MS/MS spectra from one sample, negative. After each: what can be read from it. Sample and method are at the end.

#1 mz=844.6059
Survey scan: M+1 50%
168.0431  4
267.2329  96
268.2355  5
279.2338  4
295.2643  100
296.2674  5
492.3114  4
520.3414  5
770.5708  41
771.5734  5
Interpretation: [M+CH3COO]- of PC 17:1_19:1, C44H84NO8P (rule-based lipid annotation). Retention time: 14.0 min. Collision energy 30.
Annotated peaks: 168.0431 = C4H11NO4P-; 267.2329 = C17H31O2-; 279.2338 = C18H31O2-; 295.2643 = C19H35O2-; 520.3414 = C26H51NO7P-; 770.5708 = C43H81NO8P- (C3H6O2 lost)

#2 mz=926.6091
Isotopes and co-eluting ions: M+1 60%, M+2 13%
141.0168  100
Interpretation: No annotation. Retention time: 14.1 min. Collision energy 30.

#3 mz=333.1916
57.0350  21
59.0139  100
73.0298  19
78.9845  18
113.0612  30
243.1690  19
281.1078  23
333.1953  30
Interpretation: The ion is C16H29O7-. Confidence 0.93. Retention time: 14.1 min. Collision energy 30.
Annotated peaks: 57.0350 = C3H5O-; 59.0139 = C2H3O2-; 73.0298 = C3H5O2-; 113.0612 = C6H9O2-; 333.1953 = C16H29O7- (precursor)

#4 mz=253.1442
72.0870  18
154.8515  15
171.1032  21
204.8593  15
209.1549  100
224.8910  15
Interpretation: C14H21O4-; most likely C14H22O4 as [M-H]-. No structure assigned. Confidence 0.95. Retention time: 14.1 min. Collision energy 30.
Annotated peaks: 171.1032 = C9H15O3- (C5H6O lost); 209.1549 = C13H21O2- (CO2 lost)
Structure candidates for C14H22O4 [M-H]-, most likely first: C=C1C(=O)OC(CCCCCCCC)C1C(=O)O, p=0.29; 4-methyl-2-octyl-5-oxo-2H-furan-3-carboxylic acid, CCCCCCCCC1OC(=O)C(C)=C1C(=O)O, p=0.04; other, p=0.67

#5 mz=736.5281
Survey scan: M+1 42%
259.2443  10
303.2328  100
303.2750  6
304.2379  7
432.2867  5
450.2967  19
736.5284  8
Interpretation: C42H75NO7P-; most likely C42H76NO7P as [M-H]-. No structure assigned. Class: Glycerophospholipids. Confidence 0.98. Retention time: 14.1 min. Collision energy 30.
Annotated peaks: 303.2328 = C20H31O2-; 736.5284 = C42H75NO7P- (precursor)

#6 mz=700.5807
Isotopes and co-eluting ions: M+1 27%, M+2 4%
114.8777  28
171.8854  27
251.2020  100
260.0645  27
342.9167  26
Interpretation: Unassigned. Retention time: 14.3 min. Collision energy 30.

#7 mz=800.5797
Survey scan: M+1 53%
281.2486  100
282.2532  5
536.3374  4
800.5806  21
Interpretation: C44H83NO9P-; most likely C44H84NO9P as [M-H]-. No structure assigned. Class: Glycerophospholipids. Confidence 0.95. Retention time: 14.4 min. Collision energy 30.
Annotated peaks: 281.2486 = C18H33O2-; 800.5806 = C44H83NO9P- (precursor)

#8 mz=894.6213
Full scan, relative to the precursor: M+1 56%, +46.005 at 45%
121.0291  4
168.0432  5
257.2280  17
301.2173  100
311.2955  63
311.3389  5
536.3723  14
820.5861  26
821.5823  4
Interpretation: Fragments are those of a phosphatidylcholine. Mass fits PC 20:0_20:5, C48H86NO8P, as [M+CH3COO]-. Chain lengths come from the fragments; sn-positions and double-bond positions are open. Retention time: 14.4 min. Collision energy 30.
Annotated peaks: 121.0291 = C7H5O2-; 168.0432 = C4H11NO4P-; 257.2280 = C19H29-; 301.2173 = C20H29O2-; 311.2955 = C20H39O2-; 536.3723 = C27H55NO7P-; 820.5861 = C47H83NO8P- (C3H6O2 lost)

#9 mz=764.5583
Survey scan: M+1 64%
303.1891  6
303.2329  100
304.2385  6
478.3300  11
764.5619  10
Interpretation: C44H79NO7P-; most likely C44H80NO7P as [M-H]-. No structure assigned. Class: Glycerophospholipids. Confidence 1.00. Retention time: 14.4 min. Collision energy 30.
Annotated peaks: 303.2329 = C20H31O2-; 478.3300 = C24H49NO6P-; 764.5619 = C44H79NO7P- (precursor)

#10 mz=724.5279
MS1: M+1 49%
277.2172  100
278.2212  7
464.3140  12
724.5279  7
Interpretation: Lipid PE O-36:4 (C41H76NO7P, [M-H]-); chains and positions are not fixed. Confidence 0.91. Retention time: 14.4 min. Collision energy 30.
Annotated peaks: 277.2172 = C18H29O2-; 464.3140 = C23H47NO6P-; 724.5279 = C41H75NO7P- (precursor)

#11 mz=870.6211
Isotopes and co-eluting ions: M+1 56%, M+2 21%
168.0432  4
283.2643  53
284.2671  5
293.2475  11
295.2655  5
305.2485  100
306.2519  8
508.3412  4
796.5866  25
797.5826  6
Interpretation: Head-group and chain ions give phosphatidylcholine: PC 18:0_20:3, C46H86NO8P, [M+CH3COO]-. Double-bond positions are not determined. Retention time: 14.4 min. Collision energy 30.
Annotated peaks: 168.0432 = C4H11NO4P-; 283.2643 = C18H35O2-; 293.2475 = C19H33O2-; 305.2485 = C20H33O2-; 508.3412 = C25H51NO7P-; 796.5866 = C45H83NO8P- (C3H6O2 lost)

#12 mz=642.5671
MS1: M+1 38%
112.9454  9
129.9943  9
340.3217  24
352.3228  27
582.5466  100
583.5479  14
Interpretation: C38H76NO6-; most likely C36H73NO4 as [M+CH3COO]-. No structure assigned. Class: Sphingolipids. Confidence 0.96. Retention time: 14.5 min. Collision energy 30.
Annotated peaks: 340.3217 = C21H42NO2-; 352.3228 = C22H42NO2-; 582.5466 = C36H72NO4- (C2H4O2 lost)

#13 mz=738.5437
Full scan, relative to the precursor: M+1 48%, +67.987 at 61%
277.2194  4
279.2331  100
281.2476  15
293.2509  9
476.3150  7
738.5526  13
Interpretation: Ion formula probably C42H77NO7P-. Retention time: 14.5 min. Collision energy 30.
Annotated peaks: 279.2331 = C18H31O2-; 281.2476 = C18H33O2-; 476.3150 = C24H47NO6P-; 738.5526 = C42H77NO7P- (precursor)

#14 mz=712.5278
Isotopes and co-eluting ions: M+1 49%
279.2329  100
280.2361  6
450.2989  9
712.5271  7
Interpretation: C40H75NO7P-; most likely C40H76NO7P as [M-H]-. No structure assigned. Class: Glycerophospholipids. Confidence 0.99. Retention time: 14.5 min. Collision energy 30.
Annotated peaks: 279.2329 = C18H31O2-; 450.2989 = C22H45NO6P-; 712.5271 = C40H75NO7P- (precursor)

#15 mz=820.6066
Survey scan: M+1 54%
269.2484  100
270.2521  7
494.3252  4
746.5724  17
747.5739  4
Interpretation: Head-group and chain ions give phosphatidylcholine: PC 17:0_17:0, C42H84NO8P, [M+CH3COO]-. The spectrum gives chain length, not branching or attachment site. Retention time: 14.6 min. Collision energy 30.
Annotated peaks: 269.2484 = C17H33O2-; 494.3252 = C24H49NO7P-; 746.5724 = C41H81NO8P- (C3H6O2 lost)

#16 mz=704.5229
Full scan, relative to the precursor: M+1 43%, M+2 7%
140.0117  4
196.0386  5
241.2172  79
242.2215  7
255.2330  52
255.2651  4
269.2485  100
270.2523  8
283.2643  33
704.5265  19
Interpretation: [M-H]- of PE 33:0, C38H76NO8P (rule-based lipid annotation). Only the total of carbons and double bonds is known. Retention time: 14.6 min. Collision energy 30.
Annotated peaks: 140.0117 = C2H7NO4P-; 196.0386 = C5H11NO5P-; 241.2172 = C15H29O2-; 255.2330 = C16H31O2-; 269.2485 = C17H33O2-; 283.2643 = C18H35O2-; 704.5265 = C38H75NO8P- (precursor)

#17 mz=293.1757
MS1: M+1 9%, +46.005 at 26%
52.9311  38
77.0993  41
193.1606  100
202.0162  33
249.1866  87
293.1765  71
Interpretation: The ion is C17H25O4-. Confidence 0.94. Retention time: 14.7 min. Collision energy 30.
Annotated peaks: 193.1606 = C13H21O-; 249.1866 = C16H25O2- (CO2 lost); 293.1765 = C17H25O4- (precursor)

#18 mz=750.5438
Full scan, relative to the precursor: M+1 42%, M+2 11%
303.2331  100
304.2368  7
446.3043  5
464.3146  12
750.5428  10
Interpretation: C43H77NO7P-; most likely C43H78NO7P as [M-H]-. No structure assigned. Class: Glycerophospholipids. Confidence 0.99. Retention time: 14.7 min. Collision energy 30.
Annotated peaks: 303.2331 = C20H31O2-; 446.3043 = C23H45NO5P-; 464.3146 = C23H47NO6P-; 750.5428 = C43H77NO7P- (precursor)

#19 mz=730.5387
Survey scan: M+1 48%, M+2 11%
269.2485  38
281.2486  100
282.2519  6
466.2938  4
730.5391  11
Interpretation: [M-H]- of PE 17:0_18:1, C40H78NO8P (rule-based lipid annotation). Retention time: 14.7 min. Collision energy 30.
Annotated peaks: 269.2485 = C17H33O2-; 281.2486 = C18H33O2-; 466.2938 = C22H45NO7P-; 730.5391 = C40H77NO8P- (precursor)

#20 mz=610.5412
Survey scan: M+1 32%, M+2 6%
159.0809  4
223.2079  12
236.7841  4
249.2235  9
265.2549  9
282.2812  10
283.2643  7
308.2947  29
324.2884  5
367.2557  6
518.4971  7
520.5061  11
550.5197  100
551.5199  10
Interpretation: C37H72NO5-; most likely C35H69NO3 as [M+CH3COO]-. No structure assigned. Class: Sphingolipids. Confidence 0.99. Retention time: 14.7 min. Collision energy 30.
Annotated peaks: 159.0809 = C11H11O-; 283.2643 = C18H35O2-; 550.5197 = C35H68NO3- (C2H4O2 lost)

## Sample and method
Mass spectrometer: Thermo Orbitrap ID-X Tribrid
Sample: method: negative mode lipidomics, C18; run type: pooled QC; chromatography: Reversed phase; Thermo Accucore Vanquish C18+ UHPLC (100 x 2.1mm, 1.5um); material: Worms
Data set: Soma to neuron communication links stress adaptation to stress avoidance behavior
